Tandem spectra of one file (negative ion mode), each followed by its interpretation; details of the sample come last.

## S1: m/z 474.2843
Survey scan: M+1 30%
57.034, 118;
58.030, 53;
59.014, 184 (C2H3O2-);
61.988, 405;
71.014, 66;
72.009, 65;
85.029, 600 (C4H5O2-);
91.055, 418 (C7H7-);
97.065, 142;
103.055, 55;
147.044, 782 (C9H7O2-);
148.048, 53;
164.071, 4072 (C9H10NO2-);
165.055, 94;
165.074, 226;
170.118, 75;
182.154, 89;
209.117, 52;
210.149, 224 (C12H20NO2-);
228.161, 89;
286.217, 240 (C19H28NO-);
291.195, 61;
309.207, 81;
311.221, 55;
314.210, 80;
327.216, 86;
456.271, 62;
474.284, 10000 (precursor)
What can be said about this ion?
Likely formula C27H41NO6 ([M-H]-, ion C27H40NO6-). Elutes at 4.0 min. CE 30.

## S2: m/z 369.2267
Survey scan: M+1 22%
59.014, 10000 (C2H3O2-);
96.960, 185;
97.066, 199;
111.081, 316;
137.097, 377;
171.102, 1190 (C9H15O3-);
181.122, 313;
183.138, 547 (C11H19O2-);
195.138, 352;
197.117, 1550 (C11H17O3-);
207.175, 183;
209.154, 401 (C13H21O2-);
211.133, 3997 (C12H19O3-);
212.137, 309;
221.153, 244;
223.170, 755 (C14H23O2-);
233.154, 678 (C15H21O2-);
251.164, 3245 (C15H23O3-);
252.167, 320;
273.185, 304;
291.195, 2607 (C18H27O3- (C2H6O3 lost));
292.199, 392;
309.206, 9287 (C18H29O4- (C2H4O2 lost));
310.209, 1157;
327.216, 1583 (C18H31O5- (C2H2O lost));
328.220, 201;
331.248, 471;
369.227, 6499 (precursor)
What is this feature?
The ion is C20H33O6-. Elutes at 4.0 min. CE 30.

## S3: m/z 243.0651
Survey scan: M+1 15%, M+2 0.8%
69.034, 462 (C4H5O-);
79.019, 1306 (C5H3O-);
97.029, 384;
107.013, 4624;
108.021, 4512 (C6H4O2-•);
109.029, 4004 (C6H5O2-);
110.032, 161;
121.029, 2242 (C7H5O2-);
125.024, 842 (C6H5O3-);
125.097, 115;
135.008, 8691;
136.012, 327;
137.024, 4778 (C7H5O3-);
138.027, 239;
152.011, 10000 (C7H4O4-•);
153.014, 508;
169.065, 270;
180.147, 551;
197.060, 5161 (C13H9O2- (CH2O2 lost));
198.063, 468;
198.157, 698;
199.075, 358;
213.055, 989 (C13H9O3- (CH2O lost));
215.070, 1001 (C13H11O3- (CO lost));
224.136, 659;
225.054, 110;
226.026, 107;
243.065, 5083 (precursor)
Annotation?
The ion is C14H11O4-. Class: Benzene and substituted derivatives. Elutes at 4.0 min. CE 30.

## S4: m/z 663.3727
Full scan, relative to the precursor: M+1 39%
71.014, 53 (C3H3O2-);
75.008, 540 (C2H3O3-);
85.029, 463 (C4H5O2-);
113.024, 749 (C5H5O3-);
116.011, 157;
157.014, 138 (C6H5O5-);
175.024, 98 (C6H7O6-);
439.319, 111;
485.326, 84 (C30H45O5-);
487.341, 723 (C30H47O5-);
488.345, 145;
601.372, 111;
645.363, 56;
663.371, 10000 (precursor)
What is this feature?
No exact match. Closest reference: Olean-12-en-28-oic acid, 3-(beta-D-glucopyranuronosyloxy)-23-hydroxy-, (3beta,5xi,9xi,18xi)-, CC1(C)CCC2(C(=O)O)CCC3(C)C(=CCC4C5(C)CCC(OC6OC(C(=O)O)C(O)C(O)C6O)C(C)(CO)C5CCC43C)C2C1 ([M-H]- 647.3801), shifted by +15.9949 (+O). So [M-H]- of C36H56O11. Probably an extra oxygen (hydroxylated or oxidized form); the site is not known. Treat the relationship as a lead only. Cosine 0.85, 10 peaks. Elutes at 4.0 min. CE 30.

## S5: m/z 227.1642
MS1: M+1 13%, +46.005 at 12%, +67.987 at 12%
92.026, 4587 (C6H4O-•);
93.030, 217;
130.087, 74;
136.016, 1492;
137.020, 87;
151.112, 81;
165.128, 75;
183.004, 200;
183.082, 89;
183.138, 392 (C11H19O2- (C2H4O lost));
197.154, 372 (C12H21O2- (CH2O lost));
198.158, 58;
209.118, 88;
209.154, 486 (C13H21O2- (H2O lost));
225.149, 88;
227.164, 10000 (precursor)
Annotation?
Likely formula C13H24O3 ([M-H]-, ion C13H23O3-). Elutes at 4.0 min. CE 30.

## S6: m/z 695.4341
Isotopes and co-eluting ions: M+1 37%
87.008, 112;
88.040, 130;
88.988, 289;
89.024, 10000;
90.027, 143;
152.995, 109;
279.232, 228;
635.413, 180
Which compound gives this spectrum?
Unknown. Elutes at 4.0 min. CE 30.

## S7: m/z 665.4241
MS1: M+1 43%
71.014, 220;
73.029, 114;
73.933, 226;
75.008, 410 (C2H3O3-);
83.013, 156;
85.029, 731 (C4H5O2-);
101.024, 1351 (C4H5O3-);
113.024, 609 (C5H5O3-);
131.034, 4404 (C5H7O4-);
132.038, 126;
157.014, 107;
473.362, 1091 (C30H49O4-);
474.368, 220;
488.343, 238;
489.350, 180;
605.403, 10000 (C35H57O8- (C2H4O2 lost));
606.406, 2374
What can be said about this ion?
The ion is C37H61O10-. Elutes at 4.0 min. CE 30.

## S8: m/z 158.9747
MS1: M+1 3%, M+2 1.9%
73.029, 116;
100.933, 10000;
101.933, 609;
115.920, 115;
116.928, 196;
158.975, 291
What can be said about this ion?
Unassigned. Elutes at 4.0 min. CE 30.

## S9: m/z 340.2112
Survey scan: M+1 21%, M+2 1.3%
59.013, 105;
89.024, 135;
115.076, 241;
116.071, 299;
121.029, 324;
130.087, 10000 (C6H12NO2-);
131.090, 408;
143.071, 148;
165.128, 723 (C11H17O-);
171.102, 195;
209.117, 112;
234.222, 250;
239.128, 107;
252.233, 210;
257.138, 163;
278.211, 1492 (C17H28NO2- (CH2O3 lost));
279.220, 151;
296.222, 644 (C17H30NO3- (CO2 lost));
322.201, 1111 (C18H28NO4- (H2O lost));
323.202, 102;
340.211, 5215 (precursor)
Best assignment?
Likely formula C18H31NO5 ([M-H]-, ion C18H30NO5-). Elutes at 4.0 min. CE 30.

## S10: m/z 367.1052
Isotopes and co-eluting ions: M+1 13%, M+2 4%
59.014, 202 (C2H3O2-);
74.025, 349;
79.957, 82;
96.960, 4753 (HO4S-);
168.981, 67;
211.999, 60;
225.007, 50;
227.128, 86;
241.001, 126;
242.007, 74;
256.996, 732 (C6H9O9S-);
279.196, 61;
285.039, 68;
289.180, 125;
298.035, 52;
307.189, 122;
329.232, 247;
330.235, 118;
331.248, 400;
367.105, 10000 (precursor)
Best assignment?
Likely formula C14H24O9S ([M-H]-, ion C14H23O9S-). Elutes at 4.0 min. CE 30.

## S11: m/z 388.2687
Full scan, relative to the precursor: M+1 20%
59.014, 10000 (C2H3O2-);
61.988, 238;
74.024, 277;
79.957, 673;
80.965, 321;
85.029, 141;
96.960, 249;
99.008, 1626 (C4H3O3-);
100.012, 158;
117.019, 455 (C4H5O4-);
134.037, 137;
157.123, 242;
170.118, 488 (C9H16NO2-);
178.026, 151;
181.159, 134;
197.118, 152;
200.128, 339;
259.043, 218;
287.221, 3730 (C16H31O4-);
288.225, 1886;
289.180, 880 (C18H25O3- (C2H13NO3 lost));
289.226, 158;
292.227, 826 (C18H30NO2- (C2H8O4 lost));
307.190, 187;
328.248, 154;
329.172, 511;
329.232, 351;
331.249, 388
Identity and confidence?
The ion is C20H38NO6-. Elutes at 4.0 min. CE 30.

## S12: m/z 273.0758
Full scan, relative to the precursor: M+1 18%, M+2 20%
59.014, 320 (C2H3O2-);
93.034, 450 (C6H5O-);
109.029, 90;
135.045, 902 (C8H7O2-);
136.048, 55;
149.060, 146;
164.071, 89;
185.153, 70;
211.074, 115;
214.063, 272;
226.225, 142;
229.025, 67;
229.086, 4341 (C14H13O3- (CO2 lost));
230.089, 400;
242.161, 63;
255.065, 3975 (C15H11O4- (H2O lost));
256.069, 426;
273.076, 10000 (precursor)
What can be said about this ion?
Likely formula C15H14O5 ([M-H]-, ion C15H13O5-). Elutes at 4.1 min. CE 30.

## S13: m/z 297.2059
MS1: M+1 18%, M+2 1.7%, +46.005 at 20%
57.034, 272 (C3H5O-);
58.006, 152;
59.014, 614 (C2H3O2-);
71.014, 100;
85.029, 93;
87.045, 1173 (C4H7O2-);
111.081, 110;
127.076, 146;
165.091, 324 (C10H13O2-);
169.123, 325 (C10H17O2-);
181.123, 87;
183.139, 246 (C11H19O2-);
187.097, 142;
199.133, 115;
201.112, 106;
209.154, 4316 (C13H21O2- (C4H8O2 lost));
210.157, 376;
221.154, 434 (C14H21O2- (C3H8O2 lost));
223.169, 157;
227.128, 155;
235.169, 209 (C15H23O2- (C2H6O2 lost));
239.164, 154;
253.180, 205 (C15H25O3- (C2H4O lost));
253.252, 218;
261.185, 490 (C17H25O2- (2 H2O lost));
279.195, 1172 (C17H27O3- (H2O lost));
280.199, 150;
297.206, 10000 (precursor)
Which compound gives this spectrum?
The ion is C17H29O4-. Elutes at 4.1 min. CE 30.

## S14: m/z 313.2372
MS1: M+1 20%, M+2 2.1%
171.102, 82 (C9H15O3-);
185.118, 639 (C10H17O3-);
186.122, 53;
255.195, 645 (C15H27O3- (C3H6O lost));
256.199, 64;
277.216, 75 (C18H29O2- (2 H2O lost));
295.227, 464 (C18H31O3- (H2O lost));
296.230, 56;
311.221, 58;
313.237, 10000 (precursor)
What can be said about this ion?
The ion is C18H33O4-. Elutes at 4.1 min. CE 30.

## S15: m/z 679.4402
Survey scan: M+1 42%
73.029, 350;
101.024, 152;
145.050, 217;
425.341, 197;
471.345, 206;
473.361, 10000 (C30H49O4-);
474.365, 1840;
619.419, 5942 (C36H59O8- (C2H4O2 lost));
620.422, 1236;
679.446, 1082 (precursor)
What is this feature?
Likely formula C36H60O8 ([M+CH3COO]-, ion C38H63O10-). Elutes at 4.1 min. CE 30.
Structure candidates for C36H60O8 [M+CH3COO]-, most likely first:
CC1OC(OC2CC(C)(CO)CC3C4=CCC5C6(C)CCC(O)C(C)(CO)C6CCC5(C)C4(C)CCC23C)C(O)C(O)C1O (0.12)
other (0.88)

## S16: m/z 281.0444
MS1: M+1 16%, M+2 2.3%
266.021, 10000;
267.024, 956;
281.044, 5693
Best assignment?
Likely formula C16H10O5 ([M-H]-, ion C16H9O5-). Elutes at 4.1 min. CE 30.
Structure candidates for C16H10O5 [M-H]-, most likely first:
9-O-Methylcoumestrol, COc1ccc2c(c1)oc1c3ccc(O)cc3oc(=O)c21 (0.18)
other (0.82)

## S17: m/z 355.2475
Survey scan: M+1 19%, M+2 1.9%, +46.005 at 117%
57.034, 149 (C3H5O-);
59.014, 335 (C2H3O2-);
84.021, 610;
85.029, 589 (C4H5O2-);
97.065, 470 (C6H9O-);
113.060, 381 (C6H9O2-);
125.097, 171 (C8H13O-);
171.102, 646 (C9H15O3-);
183.138, 1207 (C11H19O2-);
193.123, 369 (C12H17O2-);
195.138, 154 (C12H19O2-);
209.029, 140;
211.133, 1039 (C12H19O3-);
211.170, 499 (C13H23O2-);
225.149, 343 (C13H21O3-);
233.153, 151;
239.164, 1010 (C14H23O3-);
251.164, 153 (C15H23O3-);
257.175, 387 (C14H25O4- (C6H10O lost));
278.176, 197;
279.195, 427 (C17H27O3- (C3H8O2 lost));
291.195, 278 (C18H27O3- (C2H8O2 lost));
293.211, 140 (C18H29O3- (C2H6O2 lost));
297.206, 178 (C17H29O4- (C3H6O lost));
311.221, 531 (C18H31O4- (C2H4O lost));
319.226, 167 (C20H31O3- (2 H2O lost));
337.243, 157;
355.248, 10000 (precursor)
Annotation?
Likely formula C20H36O5 ([M-H]-, ion C20H35O5-). Elutes at 4.1 min. CE 30.

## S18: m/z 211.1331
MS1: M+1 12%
59.014, 187;
109.065, 1423 (C7H9O-);
110.069, 80;
111.081, 1355 (C7H11O-);
125.097, 217;
130.087, 155;
139.040, 175;
151.112, 91;
154.063, 5161 (C8H10O3-•);
155.067, 288;
165.128, 96;
167.061, 690;
167.107, 108;
167.143, 7910 (C11H19O- (CO2 lost));
168.147, 586;
183.138, 231;
193.123, 122;
211.133, 10000 (precursor)
Annotation?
The ion is C12H19O3-. Possibly formed in the source. Elutes at 4.1 min. CE 30.

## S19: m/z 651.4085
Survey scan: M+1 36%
71.014, 123 (C3H3O2-);
72.993, 55 (C2HO3-);
75.008, 1188 (C2H3O3-);
85.029, 1035 (C4H5O2-);
86.032, 83;
87.009, 54 (C3H3O3-);
87.045, 64 (C4H7O2-);
95.014, 104 (C5H3O2-);
99.008, 91 (C4H3O3-);
113.024, 997 (C5H5O3-);
114.027, 93;
129.019, 59 (C5H5O4-);
152.011, 58;
157.013, 118 (C6H5O5-);
175.024, 100 (C6H7O6-);
327.216, 65 (C18H31O5-);
343.211, 65 (C18H31O6-);
591.388, 66 (C34H55O8- (C2H4O2 lost));
633.399, 199 (C36H57O9- (H2O lost));
634.402, 179;
635.412, 51;
651.406, 10000 (precursor)
What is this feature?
Likely formula C36H60O10 ([M-H]-, ion C36H59O10-). Elutes at 4.1 min. CE 30.

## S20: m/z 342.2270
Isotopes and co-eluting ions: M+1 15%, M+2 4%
59.014, 239 (C2H3O2-);
99.081, 73;
125.097, 75;
129.091, 63;
130.087, 5732 (C6H12NO2-);
131.090, 228;
139.112, 59;
143.071, 516 (C7H11O3-);
144.074, 73;
167.143, 373 (C11H19O-);
171.102, 256 (C9H15O3-);
197.118, 127;
211.133, 909 (C12H19O3-);
212.137, 65;
225.148, 76;
229.143, 160;
237.149, 74;
241.144, 69;
254.248, 66;
265.180, 64;
280.227, 889 (C17H30NO2- (CH2O3 lost));
281.233, 98;
283.190, 117;
298.237, 627 (C17H32NO3- (CO2 lost));
299.245, 99;
324.217, 253 (C18H30NO4- (H2O lost));
342.227, 10000 (precursor)
Annotation?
Likely formula C18H33NO5 ([M-H]-, ion C18H32NO5-). Elutes at 4.1 min. CE 30.
Structure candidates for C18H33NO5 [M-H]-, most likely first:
CC(C)CC(NC(=O)CCCCCCCCCCC(=O)O)C(=O)O (in silico) (0.06)
CCC(C)C(NC(=O)CCCCCCCCCCC(=O)O)C(=O)O (in silico) (0.04)
other (0.90)

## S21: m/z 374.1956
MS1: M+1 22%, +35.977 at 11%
57.034, 136;
59.014, 2390 (C2H3O2-);
75.008, 102;
85.029, 402 (C4H5O2-);
91.055, 535 (C7H7-);
99.008, 172;
111.008, 107;
129.019, 122;
147.045, 931 (C9H7O2-);
152.011, 130;
164.071, 10000 (C9H10NO2-);
165.074, 564;
165.128, 660 (C11H17O-);
182.154, 209;
268.206, 305;
269.044, 284;
312.195, 1055 (C20H26NO2- (CH2O3 lost));
313.237, 1122;
314.241, 277;
330.206, 326;
331.250, 279;
356.184, 613 (C21H26NO4- (H2O lost));
374.196, 5254 (precursor)
Annotation?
Likely formula C21H29NO5 ([M-H]-, ion C21H28NO5-). Elutes at 4.1 min. CE 30.

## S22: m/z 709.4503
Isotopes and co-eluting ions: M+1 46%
87.009, 107;
88.040, 124;
88.988, 390;
89.024, 10000 (C3H5O3-);
90.027, 192;
279.231, 223;
649.392, 137
Best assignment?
Formula only (level 4): C39H66O11, [M-H]-. Elutes at 4.1 min. CE 30.

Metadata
Sample origin: Medicago sativa (alfalfa silage)
Mass spectrometer: Thermo Orbitrap Exploris 120
Sample: method: negative mode; treatment: no inoculation (water spray control); material: alfalfa silage; sample source: CK Silage; chromatography: Reversed phase; Phenomenex Kinetex HILIC (50 x 2.1 mm, 2.6 μm)
Project: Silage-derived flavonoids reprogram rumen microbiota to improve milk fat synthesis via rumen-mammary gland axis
